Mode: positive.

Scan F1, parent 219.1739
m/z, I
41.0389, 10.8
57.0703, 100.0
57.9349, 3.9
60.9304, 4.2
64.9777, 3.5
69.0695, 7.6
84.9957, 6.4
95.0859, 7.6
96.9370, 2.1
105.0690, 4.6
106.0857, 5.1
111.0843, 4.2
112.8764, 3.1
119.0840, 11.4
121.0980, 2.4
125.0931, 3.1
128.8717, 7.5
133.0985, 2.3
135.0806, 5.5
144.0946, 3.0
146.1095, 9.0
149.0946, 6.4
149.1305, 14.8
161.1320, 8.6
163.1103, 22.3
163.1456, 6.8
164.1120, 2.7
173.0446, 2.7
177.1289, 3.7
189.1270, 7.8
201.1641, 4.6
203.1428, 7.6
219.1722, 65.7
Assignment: Ion formula C15H23O+; adduct and structure open. Confidence 1.00.
Peak assignments: 41.0389 = C3H5+ | 57.0703 = C4H9+ | 69.0695 = C5H9+ | 95.0859 = C7H11+ | 105.0690 = C8H9+ | 135.0806 = C9H11O+ (loss of C6H12) | 161.1320 = C12H17+ (loss of C3H6O) | 163.1103 = C11H15O+ (loss of C4H8) | 189.1270 = C13H17O+ (loss of C2H6) | 201.1641 = C15H21+ (loss of H2O) | 203.1428 = C14H19O+ (loss of CH4) | 219.1722 = C15H23O+ (precursor)

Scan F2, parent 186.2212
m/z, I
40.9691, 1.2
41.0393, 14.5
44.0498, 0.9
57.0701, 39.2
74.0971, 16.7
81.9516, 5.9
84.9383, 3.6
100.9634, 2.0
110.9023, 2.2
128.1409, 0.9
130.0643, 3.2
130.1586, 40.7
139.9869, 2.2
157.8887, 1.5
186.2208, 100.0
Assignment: Ion formula C12H28N+; adduct and structure open. Class: Organonitrogen compounds. Confidence 1.00.
Peak assignments: 41.0393 = C3H5+ | 57.0701 = C4H9+ | 74.0971 = C4H12N+ | 130.1586 = C8H20N+ (loss of C4H8) | 186.2208 = C12H28N+ (precursor)

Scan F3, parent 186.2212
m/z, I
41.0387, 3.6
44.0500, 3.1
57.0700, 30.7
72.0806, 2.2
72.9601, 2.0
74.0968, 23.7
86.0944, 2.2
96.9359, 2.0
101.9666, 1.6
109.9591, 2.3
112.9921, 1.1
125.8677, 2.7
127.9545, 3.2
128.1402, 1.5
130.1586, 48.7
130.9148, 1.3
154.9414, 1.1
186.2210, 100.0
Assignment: Ion formula C12H28N+; adduct and structure open. Class: Organonitrogen compounds. Confidence 1.00.
Peak assignments: 41.0387 = C3H5+ | 44.0500 = C2H6N+ | 57.0700 = C4H9+ | 72.0806 = C4H10N+ | 74.0968 = C4H12N+ | 130.1586 = C8H20N+ (loss of C4H8) | 186.2210 = C12H28N+ (precursor)

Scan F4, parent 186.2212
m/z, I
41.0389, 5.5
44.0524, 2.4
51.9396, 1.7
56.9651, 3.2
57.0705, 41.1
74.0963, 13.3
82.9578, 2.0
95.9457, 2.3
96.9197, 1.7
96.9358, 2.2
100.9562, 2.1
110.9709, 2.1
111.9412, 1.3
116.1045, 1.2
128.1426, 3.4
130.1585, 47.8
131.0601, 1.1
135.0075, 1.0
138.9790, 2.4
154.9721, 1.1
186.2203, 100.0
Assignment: Ion formula C12H28N+; adduct and structure open. Class: Organonitrogen compounds. Confidence 1.00.
Peak assignments: 41.0389 = C3H5+ | 57.0705 = C4H9+ | 74.0963 = C4H12N+ | 128.1426 = C8H18N+ (loss of C4H10) | 130.1585 = C8H20N+ (loss of C4H8) | 186.2203 = C12H28N+ (precursor)

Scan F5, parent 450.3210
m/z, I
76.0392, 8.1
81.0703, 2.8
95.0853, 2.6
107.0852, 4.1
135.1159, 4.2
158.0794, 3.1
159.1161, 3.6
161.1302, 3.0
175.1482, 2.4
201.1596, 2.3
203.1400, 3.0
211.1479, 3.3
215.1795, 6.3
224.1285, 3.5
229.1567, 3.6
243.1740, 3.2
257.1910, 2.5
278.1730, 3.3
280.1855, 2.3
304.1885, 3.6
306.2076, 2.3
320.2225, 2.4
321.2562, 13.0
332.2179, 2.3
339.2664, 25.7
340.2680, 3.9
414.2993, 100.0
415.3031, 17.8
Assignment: Glycoursodeoxycholic acid, CC(CCC(=O)NCC(=O)O)C1CCC2C3C(O)CC4CC(O)CCC4(C)C3CCC12C or a close isomer (C26H43NO5, [M+H]+). Class: Steroids and steroid derivatives. Confidence 0.96.
Ranked candidates for C26H43NO5 [M+H]+: glycodeoxycholic acid, CC(CCC(=O)NCC(=O)O)C1CCC2C3CCC4CC(O)CCC4(C)C3CC(O)C12C (0.30) | Glycoursodeoxycholic acid, CC(CCC(=O)NCC(=O)O)C1CCC2C3C(O)CC4CC(O)CCC4(C)C3CCC12C (0.11) | other (0.59)
Peak assignments: 76.0392 = C2H6NO2+ | 107.0852 = C8H11+ | 135.1159 = C10H15+ | 215.1795 = C16H23+ | 321.2562 = C24H33+ | 339.2664 = C24H35O+ | 414.2993 = C26H40NO3+ (loss of 2 H2O)

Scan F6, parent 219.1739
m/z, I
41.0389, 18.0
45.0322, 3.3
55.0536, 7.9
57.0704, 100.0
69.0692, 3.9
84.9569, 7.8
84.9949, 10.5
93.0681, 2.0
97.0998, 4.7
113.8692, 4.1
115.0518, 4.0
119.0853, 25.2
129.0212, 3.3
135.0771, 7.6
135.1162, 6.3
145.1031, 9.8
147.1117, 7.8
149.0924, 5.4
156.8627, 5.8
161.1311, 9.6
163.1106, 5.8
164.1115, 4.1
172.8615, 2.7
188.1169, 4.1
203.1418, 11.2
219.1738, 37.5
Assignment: Ion formula C15H23O+; adduct and structure open. Confidence 1.00.
Ranked candidates for C15H22O [M+H]+: C=C1C=C(C(C)(C)C)C(=O)C(C(C)(C)C)=C1 (0.17) | 3,5-Di-tert-butylbenzaldehyde, CC(C)(C)c1cc(C=O)cc(C(C)(C)C)c1 (0.05) | other (0.78)
Peak assignments: 41.0389 = C3H5+ | 55.0536 = C4H7+ | 57.0704 = C4H9+ | 119.0853 = C9H11+ | 135.1162 = C10H15+ (loss of C5H8O) | 161.1311 = C12H17+ (loss of C3H6O) | 163.1106 = C11H15O+ (loss of C4H8) | 203.1418 = C14H19O+ (loss of CH4) | 219.1738 = C15H23O+ (precursor)

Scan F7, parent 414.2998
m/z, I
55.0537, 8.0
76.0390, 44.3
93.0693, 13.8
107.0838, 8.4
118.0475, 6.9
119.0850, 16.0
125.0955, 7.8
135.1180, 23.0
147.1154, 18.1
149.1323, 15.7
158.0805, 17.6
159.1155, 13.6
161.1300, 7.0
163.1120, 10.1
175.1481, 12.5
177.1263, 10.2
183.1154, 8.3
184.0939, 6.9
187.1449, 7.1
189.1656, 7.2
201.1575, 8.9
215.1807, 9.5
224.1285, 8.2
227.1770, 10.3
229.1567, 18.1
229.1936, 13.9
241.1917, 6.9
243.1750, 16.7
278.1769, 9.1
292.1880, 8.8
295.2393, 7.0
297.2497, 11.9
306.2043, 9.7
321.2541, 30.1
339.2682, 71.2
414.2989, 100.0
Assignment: Ion formula C26H40NO3+; adduct and structure open. Class: Steroids and steroid derivatives. Confidence 0.99.
Ranked candidates for C26H41NO4 [M+H-H2O]+: CC(CCC(=O)NCC(=O)O)C1CCC2C3CC=C4CC(O)CCC4(C)C3CCC12C (0.20) | other (0.80)
Peak assignments: 55.0537 = C4H7+ | 76.0390 = C2H6NO2+ | 93.0693 = C7H9+ | 119.0850 = C9H11+ | 125.0955 = C8H13O+ | 147.1154 = C11H15+ | 149.1323 = C11H17+ | 158.0805 = C7H12NO3+ | 159.1155 = C12H15+ | 163.1120 = C11H15O+ | 175.1481 = C13H19+ | 177.1263 = C12H17O+ | 183.1154 = C14H15+ | 224.1285 = C12H18NO3+ | 229.1567 = C16H21O+ | 229.1936 = C17H25+ | 243.1750 = C17H23O+ | 292.1880 = C17H26NO3+ | 295.2393 = C22H31+ | 306.2043 = C18H28NO3+ | 339.2682 = C24H35O+ (loss of C2H5NO2) | 414.2989 = C26H40NO3+ (precursor)

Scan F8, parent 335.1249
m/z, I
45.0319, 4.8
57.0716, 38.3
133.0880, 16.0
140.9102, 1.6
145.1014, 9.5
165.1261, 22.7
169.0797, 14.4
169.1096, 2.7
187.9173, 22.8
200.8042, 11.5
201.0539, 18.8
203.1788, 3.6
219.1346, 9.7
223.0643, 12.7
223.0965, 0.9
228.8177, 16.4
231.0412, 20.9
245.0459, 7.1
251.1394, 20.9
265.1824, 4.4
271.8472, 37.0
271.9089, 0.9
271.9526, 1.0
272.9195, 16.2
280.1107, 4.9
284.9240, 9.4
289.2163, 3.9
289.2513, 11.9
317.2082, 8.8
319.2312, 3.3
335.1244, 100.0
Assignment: Unassigned.

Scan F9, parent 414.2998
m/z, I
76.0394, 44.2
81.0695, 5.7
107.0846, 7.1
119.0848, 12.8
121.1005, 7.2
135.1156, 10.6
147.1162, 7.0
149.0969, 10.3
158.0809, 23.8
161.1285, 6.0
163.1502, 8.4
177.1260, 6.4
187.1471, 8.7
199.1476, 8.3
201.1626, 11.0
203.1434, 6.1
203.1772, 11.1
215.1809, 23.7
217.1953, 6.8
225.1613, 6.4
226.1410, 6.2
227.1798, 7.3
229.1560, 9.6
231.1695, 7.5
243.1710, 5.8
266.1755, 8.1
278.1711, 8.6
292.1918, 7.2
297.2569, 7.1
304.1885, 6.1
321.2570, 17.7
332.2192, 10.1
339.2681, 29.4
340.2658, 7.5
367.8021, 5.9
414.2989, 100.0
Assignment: Ion formula C26H40NO3+; adduct and structure open. Class: Steroids and steroid derivatives. Confidence 1.00.
Peak assignments: 76.0394 = C2H6NO2+ | 81.0695 = C6H9+ | 107.0846 = C8H11+ | 119.0848 = C9H11+ | 121.1005 = C9H13+ | 135.1156 = C10H15+ | 147.1162 = C11H15+ | 158.0809 = C7H12NO3+ | 177.1260 = C12H17O+ | 187.1471 = C14H19+ | 199.1476 = C15H19+ | 201.1626 = C15H21+ | 203.1434 = C14H19O+ | 217.1953 = C16H25+ | 227.1798 = C17H23+ | 266.1755 = C15H24NO3+ | 297.2569 = C22H33+ | 304.1885 = C18H26NO3+ | 321.2570 = C24H33+ (loss of C2H7NO3) | 332.2192 = C20H30NO3+ (loss of C6H10) | 339.2681 = C24H35O+ (loss of C2H5NO2) | 414.2989 = C26H40NO3+ (precursor)

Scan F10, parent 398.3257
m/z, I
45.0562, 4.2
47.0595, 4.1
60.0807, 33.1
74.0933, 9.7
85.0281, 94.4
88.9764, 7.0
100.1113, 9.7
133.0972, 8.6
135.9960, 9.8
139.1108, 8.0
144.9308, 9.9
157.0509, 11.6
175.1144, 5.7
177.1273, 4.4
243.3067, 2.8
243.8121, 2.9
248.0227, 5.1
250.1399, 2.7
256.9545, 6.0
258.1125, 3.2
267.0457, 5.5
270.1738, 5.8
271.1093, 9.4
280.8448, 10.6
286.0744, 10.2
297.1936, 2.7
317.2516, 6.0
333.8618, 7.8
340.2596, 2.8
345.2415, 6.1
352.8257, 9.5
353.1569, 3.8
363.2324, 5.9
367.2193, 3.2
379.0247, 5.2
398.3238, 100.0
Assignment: CAR 16:1, C23H43NO4, [M+H]+; acylcarnitine by its class-specific fragments.
Peak assignments: 60.0807 = C3H10N+ | 85.0281 = C4H5O2+ | 100.1113 = C6H14N+ | 139.1108 = C9H15O+ | 177.1273 = C12H17O+ | 398.3238 = C23H44NO4+ (precursor)

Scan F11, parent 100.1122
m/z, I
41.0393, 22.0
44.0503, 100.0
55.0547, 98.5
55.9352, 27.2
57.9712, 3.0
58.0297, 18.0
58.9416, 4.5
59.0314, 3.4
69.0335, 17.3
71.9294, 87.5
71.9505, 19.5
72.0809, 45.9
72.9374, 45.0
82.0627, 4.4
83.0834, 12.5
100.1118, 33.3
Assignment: C6H14N+; most likely C6H13N as [M+H]+. No structure assigned. Confidence 0.97.
Ranked candidates for C6H13N [M+H]+: CC1CCCCN1 (0.23) | 4-Methylpiperidine, CC1CCNCC1 (0.06) | Hexamethyleneimine, C1CCCNCC1 (0.05) | Cyclohexylamine, NC1CCCCC1 (0.05) | other (0.61)
Peak assignments: 41.0393 = C3H5+ (loss of C3H9N) | 44.0503 = C2H6N+ (loss of C4H8) | 55.0547 = C4H7+ (loss of C2H7N) | 72.0809 = C4H10N+ (loss of C2H4) | 100.1118 = C6H14N+ (precursor)

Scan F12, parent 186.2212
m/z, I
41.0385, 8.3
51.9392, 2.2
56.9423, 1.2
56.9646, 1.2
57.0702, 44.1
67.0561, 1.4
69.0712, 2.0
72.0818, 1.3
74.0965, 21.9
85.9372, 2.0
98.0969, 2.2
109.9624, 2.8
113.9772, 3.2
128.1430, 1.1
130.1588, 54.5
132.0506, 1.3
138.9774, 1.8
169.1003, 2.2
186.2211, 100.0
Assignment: Ion formula C12H28N+; adduct and structure open. Class: Organonitrogen compounds. Confidence 1.00.
Peak assignments: 41.0385 = C3H5+ | 57.0702 = C4H9+ | 74.0965 = C4H12N+ | 130.1588 = C8H20N+ (loss of C4H8) | 186.2211 = C12H28N+ (precursor)

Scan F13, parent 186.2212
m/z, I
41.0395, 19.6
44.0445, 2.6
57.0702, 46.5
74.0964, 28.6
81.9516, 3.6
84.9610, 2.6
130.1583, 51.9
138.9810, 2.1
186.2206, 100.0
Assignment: Ion formula C12H28N+; adduct and structure open. Class: Organonitrogen compounds. Confidence 1.00.
Peak assignments: 57.0702 = C4H9+ | 74.0964 = C4H12N+ | 130.1583 = C8H20N+ (loss of C4H8) | 186.2206 = C12H28N+ (precursor)

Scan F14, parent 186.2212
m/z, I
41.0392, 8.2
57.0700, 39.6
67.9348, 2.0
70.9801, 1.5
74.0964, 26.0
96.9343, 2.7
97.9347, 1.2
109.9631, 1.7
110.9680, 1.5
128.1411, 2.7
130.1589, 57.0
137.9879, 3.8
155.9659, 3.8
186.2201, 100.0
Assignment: Ion formula C12H28N+; adduct and structure open. Class: Organonitrogen compounds. Confidence 1.00.
Peak assignments: 41.0392 = C3H5+ | 57.0700 = C4H9+ | 74.0964 = C4H12N+ | 130.1589 = C8H20N+ (loss of C4H8) | 186.2201 = C12H28N+ (precursor)

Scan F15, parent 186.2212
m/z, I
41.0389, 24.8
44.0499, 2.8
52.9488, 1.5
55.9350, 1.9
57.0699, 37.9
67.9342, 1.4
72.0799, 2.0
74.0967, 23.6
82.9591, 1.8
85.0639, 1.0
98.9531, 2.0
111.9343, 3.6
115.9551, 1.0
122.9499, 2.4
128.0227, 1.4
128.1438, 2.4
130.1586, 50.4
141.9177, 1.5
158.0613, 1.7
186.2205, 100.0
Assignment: Ion formula C12H28N+; adduct and structure open. Class: Organonitrogen compounds. Confidence 1.00.
Peak assignments: 41.0389 = C3H5+ | 44.0499 = C2H6N+ | 57.0699 = C4H9+ | 74.0967 = C4H12N+ | 128.1438 = C8H18N+ (loss of C4H10) | 130.1586 = C8H20N+ (loss of C4H8) | 186.2205 = C12H28N+ (precursor)

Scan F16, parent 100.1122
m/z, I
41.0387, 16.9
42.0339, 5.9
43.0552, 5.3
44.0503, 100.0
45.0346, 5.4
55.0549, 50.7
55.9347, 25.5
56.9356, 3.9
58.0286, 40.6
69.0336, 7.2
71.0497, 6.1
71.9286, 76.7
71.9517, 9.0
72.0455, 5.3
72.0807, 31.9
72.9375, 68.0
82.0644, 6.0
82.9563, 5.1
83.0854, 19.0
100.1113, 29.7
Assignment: C6H14N+; most likely C6H13N as [M+H]+. No structure assigned. Confidence 0.97.
Ranked candidates for C6H13N [M+H]+: CC1CCCCN1 (0.23) | 4-Methylpiperidine, CC1CCNCC1 (0.06) | Hexamethyleneimine, C1CCCNCC1 (0.05) | Cyclohexylamine, NC1CCCCC1 (0.05) | other (0.61)
Peak assignments: 41.0387 = C3H5+ (loss of C3H9N) | 42.0339 = C2H4N+ (loss of C4H10) | 44.0503 = C2H6N+ (loss of C4H8) | 55.0549 = C4H7+ (loss of C2H7N) | 72.0807 = C4H10N+ (loss of C2H4) | 83.0854 = C6H11+ (loss of NH3) | 100.1113 = C6H14N+ (precursor)

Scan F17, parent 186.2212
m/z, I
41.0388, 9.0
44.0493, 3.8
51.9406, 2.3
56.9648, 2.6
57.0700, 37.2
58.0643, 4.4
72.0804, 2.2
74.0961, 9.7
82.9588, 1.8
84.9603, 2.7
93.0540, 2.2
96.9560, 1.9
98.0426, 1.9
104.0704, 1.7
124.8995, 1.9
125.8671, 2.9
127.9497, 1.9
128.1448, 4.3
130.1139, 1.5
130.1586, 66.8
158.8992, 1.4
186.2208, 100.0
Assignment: Ion formula C12H28N+; adduct and structure open. Class: Organonitrogen compounds. Confidence 1.00.
Peak assignments: 41.0388 = C3H5+ | 44.0493 = C2H6N+ | 57.0700 = C4H9+ | 58.0643 = C3H8N+ | 74.0961 = C4H12N+ | 130.1586 = C8H20N+ (loss of C4H8) | 186.2208 = C12H28N+ (precursor)

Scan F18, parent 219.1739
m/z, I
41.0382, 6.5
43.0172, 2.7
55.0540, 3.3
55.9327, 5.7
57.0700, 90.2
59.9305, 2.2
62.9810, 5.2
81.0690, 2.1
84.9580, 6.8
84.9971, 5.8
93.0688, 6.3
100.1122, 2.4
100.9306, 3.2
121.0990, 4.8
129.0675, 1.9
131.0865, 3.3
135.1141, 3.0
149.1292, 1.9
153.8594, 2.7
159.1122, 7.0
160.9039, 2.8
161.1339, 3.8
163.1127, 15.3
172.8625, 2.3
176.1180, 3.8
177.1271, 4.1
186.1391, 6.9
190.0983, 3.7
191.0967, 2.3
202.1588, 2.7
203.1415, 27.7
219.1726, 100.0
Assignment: Ion formula C15H23O+; adduct and structure open. Confidence 1.00.
Ranked candidates: C=C1C=C(C(C)(C)C)C(=O)C(C(C)(C)C)=C1 as [M+H]+ (0.15) | 3,5-Di-tert-butyl-4-hydroxybenzyl alcohol, CC(C)(C)c1cc(CO)cc(C(C)(C)C)c1O as [M+H-H2O]+ (0.11) | 3,5-Di-tert-butylbenzaldehyde, CC(C)(C)c1cc(C=O)cc(C(C)(C)C)c1 as [M+H]+ (0.09) | other (0.65)
Peak assignments: 41.0382 = C3H5+ | 57.0700 = C4H9+ | 93.0688 = C7H9+ | 177.1271 = C12H17O+ (loss of C3H6) | 203.1415 = C14H19O+ (loss of CH4) | 219.1726 = C15H23O+ (precursor)

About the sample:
Species: Homo sapiens
Mass spectrometer: 6545 Q-TOF LC/MS
Title: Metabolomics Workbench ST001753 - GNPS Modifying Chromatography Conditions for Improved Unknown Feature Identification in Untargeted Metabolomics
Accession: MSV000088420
